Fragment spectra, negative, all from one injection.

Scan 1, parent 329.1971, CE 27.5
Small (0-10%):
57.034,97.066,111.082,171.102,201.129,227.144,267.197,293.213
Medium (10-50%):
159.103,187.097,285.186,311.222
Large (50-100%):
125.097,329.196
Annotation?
Ion C17H29O6-, likely [M-H]- of C17H30O6; structure open. Class: Fatty Acyls.
Chance of each structure for C17H30O6 [M-H]-: O=C(O)CCCCCCCOC(=O)CCCCCCCC(=O)O (in silico), p=16%; not listed, p=84%
Peak assignments: 57.034 C3H5O-; 97.066 C6H9O-; 111.082 C7H11O-; 125.097 C8H13O-; 159.103 C8H15O3-; 171.102 C9H15O3-; 187.097 C9H15O4-; 201.129 C14H17O-; 227.144 C16H19O-; 267.197 C16H27O3- loss of CH2O3; 329.196 precursor

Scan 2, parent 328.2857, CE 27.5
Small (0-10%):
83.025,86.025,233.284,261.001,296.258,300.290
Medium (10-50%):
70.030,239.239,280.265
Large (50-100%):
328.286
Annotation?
Ion C19H38NO3-, likely [M-H]- of C19H39NO3; structure open. Class: Carboxylic acids and derivatives.
Chance of each structure for C19H39NO3 [M-H]-: N-[(2S,3R)-1,3-dihydroxyoctadecan-2-yl]formamide, CCCCCCCCCCCCCCCC(O)C(CO)NC=O, p=45%; not listed, p=55%
Peak assignments: 70.030 C3H4NO-; 86.025 C3H4NO2-; 239.239 C16H31O- loss of C3H7NO2; 280.265 C18H34NO- loss of CH4O2; 300.290 C18H38NO2- loss of CO; 328.286 precursor

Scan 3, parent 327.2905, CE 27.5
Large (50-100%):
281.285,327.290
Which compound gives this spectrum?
The ion is C20H39O3-.
Peak assignments: 281.285 C19H37O- loss of CH2O2; 327.290 precursor

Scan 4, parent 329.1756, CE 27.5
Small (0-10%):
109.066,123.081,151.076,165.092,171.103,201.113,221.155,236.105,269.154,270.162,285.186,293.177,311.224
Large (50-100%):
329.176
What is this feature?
The ion is C20H25O4-.
Peak assignments: 109.066 C7H9O-; 123.081 C8H11O-; 151.076 C9H11O2-; 165.092 C10H13O2-; 171.103 C9H15O3-; 201.113 C10H17O4-; 221.155 C14H21O2-; 236.105 C13H16O4-•; 269.154 C18H21O2- loss of C2H4O2; 270.162 C18H22O2-•; 285.186 C19H25O2- loss of CO2; 329.176 precursor

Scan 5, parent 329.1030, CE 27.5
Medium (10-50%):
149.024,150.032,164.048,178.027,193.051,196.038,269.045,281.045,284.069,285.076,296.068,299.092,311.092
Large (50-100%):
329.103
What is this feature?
The ion is C18H17O6-.
Peak assignments: 149.024 C8H5O3-; 150.032 C8H6O3-•; 164.048 C9H8O3-•; 178.027 C9H6O4-•; 193.051 C10H9O4-; 196.038 C9H8O5-•; 269.045 C15H9O5- loss of C3H8O; 281.045 C16H9O5- loss of C2H8O; 284.069 C16H12O5-•; 285.076 C16H13O5- loss of C2H4O; 296.068 C17H12O5-•; 299.092 C17H15O5- loss of CH2O; 311.092 C18H15O5- loss of H2O; 329.103 precursor

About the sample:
Organism listed for the study: Oryza sativa
Acquired on: Q Exactive
Project: Reference metabolome of Oryza sativa, several tissues, redundant spectra removed
